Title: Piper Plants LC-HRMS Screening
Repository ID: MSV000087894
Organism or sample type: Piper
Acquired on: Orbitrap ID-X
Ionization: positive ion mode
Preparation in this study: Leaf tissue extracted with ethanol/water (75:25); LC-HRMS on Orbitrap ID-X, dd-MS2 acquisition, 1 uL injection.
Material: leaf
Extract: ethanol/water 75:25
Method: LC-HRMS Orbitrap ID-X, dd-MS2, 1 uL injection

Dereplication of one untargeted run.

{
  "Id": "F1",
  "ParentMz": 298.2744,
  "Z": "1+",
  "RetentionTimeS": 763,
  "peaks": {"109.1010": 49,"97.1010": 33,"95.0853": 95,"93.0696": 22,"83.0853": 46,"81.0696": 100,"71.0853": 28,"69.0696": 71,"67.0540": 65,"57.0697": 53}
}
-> Composition C18H36NO2+; not identified further.
Fragment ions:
- 109.1010 C8H13+
- 97.1010 C7H13+
- 95.0853 C7H11+
- 93.0696 C7H9+
- 83.0853 C6H11+
- 81.0696 C6H9+
- 71.0853 C5H11+
- 69.0696 C5H9+
- 67.0540 C5H7+
- 57.0697 C4H9+

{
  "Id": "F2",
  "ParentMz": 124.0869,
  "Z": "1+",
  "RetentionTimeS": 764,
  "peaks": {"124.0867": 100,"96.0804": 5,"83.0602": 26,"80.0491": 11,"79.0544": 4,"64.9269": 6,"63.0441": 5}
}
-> Composition C6H10N3+; not identified further.
Fragment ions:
- 124.0867 C6H10N3+ precursor
- 83.0602 C4H7N2+ loss of C2H3N
- 80.0491 C5H6N+ loss of CH4N2

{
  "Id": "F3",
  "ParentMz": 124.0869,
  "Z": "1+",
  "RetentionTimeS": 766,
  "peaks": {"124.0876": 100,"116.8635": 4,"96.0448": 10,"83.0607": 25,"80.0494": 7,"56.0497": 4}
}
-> Composition C6H10N3+; not identified further.
Fragment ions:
- 124.0876 C6H10N3+ precursor
- 83.0607 C4H7N2+ loss of C2H3N
- 80.0494 C5H6N+ loss of CH4N2
- 56.0497 C3H6N+ loss of C3H4N2

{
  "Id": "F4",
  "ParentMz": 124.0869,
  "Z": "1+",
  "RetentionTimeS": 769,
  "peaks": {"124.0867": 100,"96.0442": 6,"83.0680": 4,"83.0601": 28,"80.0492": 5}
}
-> Composition C6H10N3+; not identified further.
Fragment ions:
- 124.0867 C6H10N3+ precursor
- 83.0601 C4H7N2+ loss of C2H3N
- 80.0492 C5H6N+ loss of CH4N2

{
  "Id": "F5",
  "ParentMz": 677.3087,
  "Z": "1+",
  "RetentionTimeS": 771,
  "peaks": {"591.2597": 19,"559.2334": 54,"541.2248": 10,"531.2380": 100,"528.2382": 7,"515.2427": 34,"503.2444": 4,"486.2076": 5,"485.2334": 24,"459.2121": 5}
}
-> Not annotated.

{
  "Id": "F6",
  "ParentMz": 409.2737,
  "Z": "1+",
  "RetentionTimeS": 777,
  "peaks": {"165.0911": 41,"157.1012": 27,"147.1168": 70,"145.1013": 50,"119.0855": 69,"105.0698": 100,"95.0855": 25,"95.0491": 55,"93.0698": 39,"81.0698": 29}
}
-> Composition C27H37O3+; not identified further.
Fragment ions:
- 165.0911 C10H13O2+
- 157.1012 C12H13+
- 147.1168 C11H15+
- 145.1013 C11H13+
- 119.0855 C9H11+
- 105.0698 C8H9+
- 95.0855 C7H11+
- 95.0491 C6H7O+
- 93.0698 C7H9+
- 81.0698 C6H9+

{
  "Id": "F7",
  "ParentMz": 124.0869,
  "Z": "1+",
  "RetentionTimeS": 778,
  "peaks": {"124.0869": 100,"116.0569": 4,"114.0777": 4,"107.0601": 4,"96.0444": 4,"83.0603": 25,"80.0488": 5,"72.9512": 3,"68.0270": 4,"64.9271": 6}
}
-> Composition C6H10N3+; not identified further.
Fragment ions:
- 124.0869 C6H10N3+ precursor
- 107.0601 C6H7N2+ loss of NH3
- 83.0603 C4H7N2+ loss of C2H3N
- 80.0488 C5H6N+ loss of CH4N2

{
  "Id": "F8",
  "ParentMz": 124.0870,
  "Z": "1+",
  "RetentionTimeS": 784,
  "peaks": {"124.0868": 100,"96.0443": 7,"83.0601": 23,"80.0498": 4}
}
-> Composition C6H10N3+; not identified further.
Fragment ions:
- 124.0868 C6H10N3+ precursor
- 83.0601 C4H7N2+ loss of C2H3N
- 80.0498 C5H6N+ loss of CH4N2

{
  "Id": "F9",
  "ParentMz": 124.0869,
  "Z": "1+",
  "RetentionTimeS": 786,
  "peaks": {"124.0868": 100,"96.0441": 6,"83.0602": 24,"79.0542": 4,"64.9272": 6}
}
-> Composition C6H10N3+; not identified further.
Fragment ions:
- 124.0868 C6H10N3+ precursor
- 83.0602 C4H7N2+ loss of C2H3N

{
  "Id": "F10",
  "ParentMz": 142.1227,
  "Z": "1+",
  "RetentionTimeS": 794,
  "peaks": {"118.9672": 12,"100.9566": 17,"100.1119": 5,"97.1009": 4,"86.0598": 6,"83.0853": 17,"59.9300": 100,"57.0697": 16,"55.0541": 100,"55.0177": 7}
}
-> Composition C8H16NO+; not identified further.
Fragment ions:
- 100.1119 C6H14N+ loss of C2H2O
- 97.1009 C7H13+ loss of CH3NO
- 86.0598 C4H8NO+ loss of C4H8
- 83.0853 C6H11+ loss of C2H5NO
- 57.0697 C4H9+ loss of C4H7NO
- 55.0541 C4H7+ loss of C4H9NO
- 55.0177 C3H3O+ loss of C5H13N

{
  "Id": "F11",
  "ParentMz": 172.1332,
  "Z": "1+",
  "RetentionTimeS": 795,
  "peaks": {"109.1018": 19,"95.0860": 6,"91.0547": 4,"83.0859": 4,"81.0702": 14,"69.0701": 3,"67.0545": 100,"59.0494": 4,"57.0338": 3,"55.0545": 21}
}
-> Composition C9H18NO2+; not identified further.
Fragment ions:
- 109.1018 C8H13+ loss of CH5NO2
- 95.0860 C7H11+ loss of C2H7NO2
- 81.0702 C6H9+ loss of C3H9NO2
- 67.0545 C5H7+
- 59.0494 C3H7O+
- 55.0545 C4H7+

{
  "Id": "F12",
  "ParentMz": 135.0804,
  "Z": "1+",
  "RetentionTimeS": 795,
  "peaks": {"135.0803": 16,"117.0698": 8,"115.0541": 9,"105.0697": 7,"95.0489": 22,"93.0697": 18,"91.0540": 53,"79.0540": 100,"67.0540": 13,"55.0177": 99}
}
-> Composition C9H11O+; not identified further.
Fragment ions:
- 135.0803 C9H11O+ precursor
- 117.0698 C9H9+ loss of H2O
- 105.0697 C8H9+ loss of CH2O
- 95.0489 C6H7O+ loss of C3H4
- 93.0697 C7H9+ loss of C2H2O
- 91.0540 C7H7+ loss of C2H4O
- 79.0540 C6H7+ loss of C3H4O
- 67.0540 C5H7+ loss of C4H4O
- 55.0177 C3H3O+ loss of C6H8

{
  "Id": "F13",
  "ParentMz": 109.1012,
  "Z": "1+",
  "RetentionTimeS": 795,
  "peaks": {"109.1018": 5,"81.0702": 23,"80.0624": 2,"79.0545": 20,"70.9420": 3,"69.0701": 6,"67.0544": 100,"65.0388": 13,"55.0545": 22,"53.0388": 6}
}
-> Composition C8H13+; not identified further.
Fragment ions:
- 109.1018 C8H13+ precursor
- 81.0702 C6H9+ loss of C2H4
- 79.0545 C6H7+ loss of C2H6
- 69.0701 C5H9+ loss of C3H4
- 67.0544 C5H7+ loss of C3H6
- 65.0388 C5H5+ loss of C3H8
- 55.0545 C4H7+ loss of C4H6
- 53.0388 C4H5+ loss of C4H8

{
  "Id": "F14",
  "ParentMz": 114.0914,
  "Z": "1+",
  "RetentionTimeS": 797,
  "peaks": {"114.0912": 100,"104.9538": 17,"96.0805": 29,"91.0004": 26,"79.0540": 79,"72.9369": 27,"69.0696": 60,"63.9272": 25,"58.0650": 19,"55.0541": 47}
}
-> Composition C6H12NO+; not identified further.
Fragment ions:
- 114.0912 C6H12NO+ precursor
- 96.0805 C6H10N+ loss of H2O
- 79.0540 C6H7+ loss of H2O + NH3
- 69.0696 C5H9+ loss of CH3NO
- 58.0650 C3H8N+ loss of C3H4O
- 55.0541 C4H7+ loss of C2H5NO

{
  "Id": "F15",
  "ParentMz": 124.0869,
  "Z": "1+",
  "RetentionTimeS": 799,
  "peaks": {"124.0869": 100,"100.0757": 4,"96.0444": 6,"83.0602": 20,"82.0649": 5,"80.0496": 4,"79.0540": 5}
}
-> Composition C6H10N3+; not identified further.
Fragment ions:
- 124.0869 C6H10N3+ precursor
- 83.0602 C4H7N2+ loss of C2H3N
- 82.0649 C5H8N+ loss of CH2N2
- 80.0496 C5H6N+ loss of CH4N2

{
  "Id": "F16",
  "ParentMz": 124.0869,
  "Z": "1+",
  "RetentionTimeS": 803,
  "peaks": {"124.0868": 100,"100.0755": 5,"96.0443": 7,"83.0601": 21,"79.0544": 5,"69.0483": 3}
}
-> Composition C6H10N3+; not identified further.
Fragment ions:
- 124.0868 C6H10N3+ precursor
- 83.0601 C4H7N2+ loss of C2H3N

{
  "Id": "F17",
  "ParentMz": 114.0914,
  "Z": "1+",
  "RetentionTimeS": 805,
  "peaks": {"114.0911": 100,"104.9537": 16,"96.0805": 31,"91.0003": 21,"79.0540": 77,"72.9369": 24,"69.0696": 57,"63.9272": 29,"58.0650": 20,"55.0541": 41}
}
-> Composition C6H12NO+; not identified further.
Fragment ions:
- 114.0911 C6H12NO+ precursor
- 96.0805 C6H10N+ loss of H2O
- 79.0540 C6H7+ loss of H2O + NH3
- 69.0696 C5H9+ loss of CH3NO
- 58.0650 C3H8N+ loss of C3H4O
- 55.0541 C4H7+ loss of C2H5NO

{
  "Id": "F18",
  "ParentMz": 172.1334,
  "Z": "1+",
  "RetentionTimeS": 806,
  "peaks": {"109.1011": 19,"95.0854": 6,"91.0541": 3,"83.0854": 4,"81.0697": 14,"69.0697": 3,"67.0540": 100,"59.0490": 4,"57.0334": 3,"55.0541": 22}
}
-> Composition C9H18NO2+; not identified further.
Fragment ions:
- 109.1011 C8H13+ loss of CH5NO2
- 95.0854 C7H11+ loss of C2H7NO2
- 81.0697 C6H9+ loss of C3H9NO2
- 67.0540 C5H7+
- 59.0490 C3H7O+
- 55.0541 C4H7+

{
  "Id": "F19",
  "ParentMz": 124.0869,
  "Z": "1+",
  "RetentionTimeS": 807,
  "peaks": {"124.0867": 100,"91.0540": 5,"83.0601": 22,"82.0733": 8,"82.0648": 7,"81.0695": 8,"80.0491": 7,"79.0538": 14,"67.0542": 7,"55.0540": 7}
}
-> Composition C6H10N3+; not identified further.
Fragment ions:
- 124.0867 C6H10N3+ precursor
- 83.0601 C4H7N2+ loss of C2H3N
- 82.0648 C5H8N+ loss of CH2N2
- 80.0491 C5H6N+ loss of CH4N2
- 67.0542 C5H7+ loss of CH3N3
- 55.0540 C4H7+ loss of C2H3N3

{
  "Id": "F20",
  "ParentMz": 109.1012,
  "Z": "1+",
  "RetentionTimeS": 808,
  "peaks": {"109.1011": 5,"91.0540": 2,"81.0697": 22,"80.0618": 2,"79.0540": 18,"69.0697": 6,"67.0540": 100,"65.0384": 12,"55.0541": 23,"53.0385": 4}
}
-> Composition C8H13+; not identified further.
Fragment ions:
- 109.1011 C8H13+ precursor
- 81.0697 C6H9+ loss of C2H4
- 79.0540 C6H7+ loss of C2H6
- 69.0697 C5H9+ loss of C3H4
- 67.0540 C5H7+ loss of C3H6
- 65.0384 C5H5+ loss of C3H8
- 55.0541 C4H7+ loss of C4H6
- 53.0385 C4H5+ loss of C4H8

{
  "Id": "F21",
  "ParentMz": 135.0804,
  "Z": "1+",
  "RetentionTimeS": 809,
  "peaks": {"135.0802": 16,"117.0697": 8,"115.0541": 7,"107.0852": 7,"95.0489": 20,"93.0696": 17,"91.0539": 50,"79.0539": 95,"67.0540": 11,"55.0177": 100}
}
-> Composition C9H11O+; not identified further.
Fragment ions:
- 135.0802 C9H11O+ precursor
- 117.0697 C9H9+ loss of H2O
- 107.0852 C8H11+ loss of CO
- 95.0489 C6H7O+ loss of C3H4
- 93.0696 C7H9+ loss of C2H2O
- 91.0539 C7H7+ loss of C2H4O
- 79.0539 C6H7+ loss of C3H4O
- 67.0540 C5H7+ loss of C4H4O
- 55.0177 C3H3O+ loss of C6H8

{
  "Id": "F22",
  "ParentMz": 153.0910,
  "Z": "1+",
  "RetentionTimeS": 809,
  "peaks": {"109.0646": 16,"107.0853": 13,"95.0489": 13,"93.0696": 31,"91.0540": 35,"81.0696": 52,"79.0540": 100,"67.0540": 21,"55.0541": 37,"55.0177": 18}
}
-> C9H13O2+; most likely C9H12O2 as [M+H]+. No structure assigned.
Fragment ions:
- 109.0646 C7H9O+ loss of C2H4O
- 107.0853 C8H11+ loss of CH2O2
- 95.0489 C6H7O+ loss of C3H6O
- 93.0696 C7H9+ loss of C2H4O2
- 91.0540 C7H7+ loss of C2H6O2
- 81.0696 C6H9+ loss of C3H4O2
- 79.0540 C6H7+ loss of C3H6O2
- 67.0540 C5H7+ loss of C4H6O2
- 55.0541 C4H7+ loss of C5H6O2
- 55.0177 C3H3O+ loss of C6H10O

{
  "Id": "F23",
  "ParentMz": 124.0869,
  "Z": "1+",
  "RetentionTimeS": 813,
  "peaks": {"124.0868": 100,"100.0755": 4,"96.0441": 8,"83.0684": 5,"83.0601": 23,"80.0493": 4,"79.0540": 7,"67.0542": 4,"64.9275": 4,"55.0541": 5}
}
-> Composition C6H10N3+; not identified further.
Fragment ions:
- 124.0868 C6H10N3+ precursor
- 83.0601 C4H7N2+ loss of C2H3N
- 80.0493 C5H6N+ loss of CH4N2
- 67.0542 C5H7+ loss of CH3N3
- 55.0541 C4H7+ loss of C2H3N3

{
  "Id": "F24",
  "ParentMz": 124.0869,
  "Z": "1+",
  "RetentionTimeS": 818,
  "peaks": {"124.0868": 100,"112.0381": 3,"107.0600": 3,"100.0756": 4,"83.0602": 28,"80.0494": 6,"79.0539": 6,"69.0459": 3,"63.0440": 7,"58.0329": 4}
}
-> Composition C6H10N3+; not identified further.
Fragment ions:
- 124.0868 C6H10N3+ precursor
- 107.0600 C6H7N2+ loss of NH3
- 83.0602 C4H7N2+ loss of C2H3N
- 80.0494 C5H6N+ loss of CH4N2

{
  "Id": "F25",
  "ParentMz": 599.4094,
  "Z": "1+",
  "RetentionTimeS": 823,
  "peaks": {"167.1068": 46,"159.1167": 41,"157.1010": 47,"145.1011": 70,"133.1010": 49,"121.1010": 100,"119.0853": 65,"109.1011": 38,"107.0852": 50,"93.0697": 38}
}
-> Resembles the [M+H]+ spectrum of Antheraxanthin (CC(C=CC=C(C)C=CC1=C(C)CC(O)CC1(C)C)=CC=CC=C(C)C=CC=C(C)C=CC12OC1(C)CC(O)CC2(C)C, m/z 585.4302); the precursor differs by +O -H2. Formula C40H54O4, [M+H]+. Suggests CH2 oxidized to a carbonyl. The formula is firmer than the structure.
Fragment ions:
- 159.1167 C12H15+
- 157.1010 C12H13+
- 145.1011 C11H13+
- 133.1010 C10H13+
- 121.1010 C9H13+
- 119.0853 C9H11+
- 109.1011 C8H13+
- 107.0852 C8H11+
- 93.0697 C7H9+

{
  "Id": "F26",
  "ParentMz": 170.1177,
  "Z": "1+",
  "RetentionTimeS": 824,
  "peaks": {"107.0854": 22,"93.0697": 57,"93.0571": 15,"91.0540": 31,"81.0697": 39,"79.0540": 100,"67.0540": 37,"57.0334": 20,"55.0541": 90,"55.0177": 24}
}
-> Composition C9H16NO2+; not identified further.
Fragment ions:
- 107.0854 C8H11+ loss of CH5NO2
- 93.0697 C7H9+ loss of C2H7NO2
- 93.0571 C6H7N+•
- 91.0540 C7H7+ loss of C2H9NO2
- 81.0697 C6H9+ loss of C3H7NO2
- 79.0540 C6H7+ loss of C3H9NO2
- 67.0540 C5H7+
- 57.0334 C3H5O+
- 55.0541 C4H7+
- 55.0177 C3H3O+

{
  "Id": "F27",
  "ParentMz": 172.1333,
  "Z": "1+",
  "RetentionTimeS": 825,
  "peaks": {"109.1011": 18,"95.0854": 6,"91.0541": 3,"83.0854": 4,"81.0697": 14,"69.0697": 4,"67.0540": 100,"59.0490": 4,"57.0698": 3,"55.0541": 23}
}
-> Composition C9H18NO2+; not identified further.
Fragment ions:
- 109.1011 C8H13+ loss of CH5NO2
- 95.0854 C7H11+ loss of C2H7NO2
- 81.0697 C6H9+ loss of C3H9NO2
- 67.0540 C5H7+
- 59.0490 C3H7O+
- 55.0541 C4H7+

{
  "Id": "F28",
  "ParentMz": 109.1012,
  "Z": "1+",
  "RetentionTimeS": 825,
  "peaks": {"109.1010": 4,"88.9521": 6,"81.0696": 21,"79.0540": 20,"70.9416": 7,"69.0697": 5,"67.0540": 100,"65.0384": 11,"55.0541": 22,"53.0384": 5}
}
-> Composition C8H13+; not identified further.
Fragment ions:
- 109.1010 C8H13+ precursor
- 81.0696 C6H9+ loss of C2H4
- 79.0540 C6H7+ loss of C2H6
- 69.0697 C5H9+ loss of C3H4
- 67.0540 C5H7+ loss of C3H6
- 65.0384 C5H5+ loss of C3H8
- 55.0541 C4H7+ loss of C4H6
- 53.0384 C4H5+ loss of C4H8

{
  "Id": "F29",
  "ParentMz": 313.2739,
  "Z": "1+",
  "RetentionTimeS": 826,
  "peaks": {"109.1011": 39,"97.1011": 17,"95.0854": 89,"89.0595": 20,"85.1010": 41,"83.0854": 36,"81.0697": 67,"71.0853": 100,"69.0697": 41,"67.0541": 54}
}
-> Composition C19H37O3+; not identified further.
Fragment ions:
- 109.1011 C8H13+
- 97.1011 C7H13+
- 95.0854 C7H11+
- 85.1010 C6H13+
- 83.0854 C6H11+
- 81.0697 C6H9+
- 71.0853 C5H11+
- 69.0697 C5H9+
- 67.0541 C5H7+

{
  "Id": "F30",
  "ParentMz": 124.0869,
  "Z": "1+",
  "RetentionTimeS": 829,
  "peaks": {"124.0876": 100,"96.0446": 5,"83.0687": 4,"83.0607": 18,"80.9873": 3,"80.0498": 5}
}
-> Composition C6H10N3+; not identified further.
Fragment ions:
- 124.0876 C6H10N3+ precursor
- 83.0607 C4H7N2+ loss of C2H3N
- 80.0498 C5H6N+ loss of CH4N2

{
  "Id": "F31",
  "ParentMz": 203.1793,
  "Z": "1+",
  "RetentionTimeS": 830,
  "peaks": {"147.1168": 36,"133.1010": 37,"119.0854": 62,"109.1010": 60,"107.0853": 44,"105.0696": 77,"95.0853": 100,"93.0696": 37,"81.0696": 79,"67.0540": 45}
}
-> Composition C15H23+; not identified further.
Fragment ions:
- 147.1168 C11H15+ loss of C4H8
- 133.1010 C10H13+ loss of C5H10
- 119.0854 C9H11+ loss of C6H12
- 109.1010 C8H13+ loss of C7H10
- 107.0853 C8H11+ loss of C7H12
- 105.0696 C8H9+ loss of C7H14
- 95.0853 C7H11+
- 93.0696 C7H9+
- 81.0696 C6H9+
- 67.0540 C5H7+

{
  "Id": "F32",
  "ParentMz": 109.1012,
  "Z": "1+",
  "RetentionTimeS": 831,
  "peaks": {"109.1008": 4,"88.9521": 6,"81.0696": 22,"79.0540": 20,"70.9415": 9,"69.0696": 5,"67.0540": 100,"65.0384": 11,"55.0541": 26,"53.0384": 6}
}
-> Composition C8H13+; not identified further. Possibly formed in the source.
Fragment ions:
- 109.1008 C8H13+ precursor
- 81.0696 C6H9+ loss of C2H4
- 79.0540 C6H7+ loss of C2H6
- 69.0696 C5H9+ loss of C3H4
- 67.0540 C5H7+ loss of C3H6
- 65.0384 C5H5+ loss of C3H8
- 55.0541 C4H7+ loss of C4H6
- 53.0384 C4H5+ loss of C4H8

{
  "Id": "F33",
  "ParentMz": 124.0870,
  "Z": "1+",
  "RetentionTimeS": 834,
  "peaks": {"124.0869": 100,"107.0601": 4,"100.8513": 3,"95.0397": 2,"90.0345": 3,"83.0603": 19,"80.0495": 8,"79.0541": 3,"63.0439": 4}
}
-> Composition C6H10N3+; not identified further.
Fragment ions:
- 124.0869 C6H10N3+ precursor
- 107.0601 C6H7N2+ loss of NH3
- 83.0603 C4H7N2+ loss of C2H3N
- 80.0495 C5H6N+ loss of CH4N2

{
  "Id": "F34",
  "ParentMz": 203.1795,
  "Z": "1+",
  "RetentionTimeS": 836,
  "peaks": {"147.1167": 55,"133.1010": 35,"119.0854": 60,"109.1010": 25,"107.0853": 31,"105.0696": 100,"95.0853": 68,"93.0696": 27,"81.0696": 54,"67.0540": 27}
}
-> Composition C15H23+; not identified further.
Fragment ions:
- 147.1167 C11H15+ loss of C4H8
- 133.1010 C10H13+ loss of C5H10
- 119.0854 C9H11+ loss of C6H12
- 109.1010 C8H13+ loss of C7H10
- 107.0853 C8H11+ loss of C7H12
- 105.0696 C8H9+ loss of C7H14
- 95.0853 C7H11+
- 93.0696 C7H9+
- 81.0696 C6H9+
- 67.0540 C5H7+

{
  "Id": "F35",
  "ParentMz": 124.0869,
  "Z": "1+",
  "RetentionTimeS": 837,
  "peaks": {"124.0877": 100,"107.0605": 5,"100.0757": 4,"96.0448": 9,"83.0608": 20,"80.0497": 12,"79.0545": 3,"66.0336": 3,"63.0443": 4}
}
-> Composition C6H10N3+; not identified further.
Fragment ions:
- 124.0877 C6H10N3+ precursor
- 107.0605 C6H7N2+ loss of NH3
- 83.0608 C4H7N2+ loss of C2H3N
- 80.0497 C5H6N+ loss of CH4N2
- 66.0336 C4H4N+ loss of C2H6N2

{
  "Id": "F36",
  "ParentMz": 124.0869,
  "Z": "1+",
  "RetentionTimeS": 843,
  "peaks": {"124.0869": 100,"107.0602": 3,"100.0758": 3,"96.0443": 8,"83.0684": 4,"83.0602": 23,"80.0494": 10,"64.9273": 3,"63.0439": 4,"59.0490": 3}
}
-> Composition C6H10N3+; not identified further.
Fragment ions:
- 124.0869 C6H10N3+ precursor
- 107.0602 C6H7N2+ loss of NH3
- 83.0602 C4H7N2+ loss of C2H3N
- 80.0494 C5H6N+ loss of CH4N2

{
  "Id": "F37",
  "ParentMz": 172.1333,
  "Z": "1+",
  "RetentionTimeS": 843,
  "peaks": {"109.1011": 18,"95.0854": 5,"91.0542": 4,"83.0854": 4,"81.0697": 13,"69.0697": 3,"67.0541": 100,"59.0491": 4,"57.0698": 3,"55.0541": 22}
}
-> Composition C9H18NO2+; not identified further.
Fragment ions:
- 109.1011 C8H13+ loss of CH5NO2
- 95.0854 C7H11+ loss of C2H7NO2
- 81.0697 C6H9+ loss of C3H9NO2
- 67.0541 C5H7+
- 55.0541 C4H7+

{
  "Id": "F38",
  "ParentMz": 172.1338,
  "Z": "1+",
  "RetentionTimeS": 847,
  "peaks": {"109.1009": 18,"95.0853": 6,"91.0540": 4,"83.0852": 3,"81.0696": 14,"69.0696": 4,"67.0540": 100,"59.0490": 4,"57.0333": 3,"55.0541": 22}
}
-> Composition C9H18NO2+; not identified further.
Fragment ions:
- 109.1009 C8H13+ loss of CH5NO2
- 95.0853 C7H11+ loss of C2H7NO2
- 81.0696 C6H9+ loss of C3H9NO2
- 67.0540 C5H7+
- 59.0490 C3H7O+
- 55.0541 C4H7+
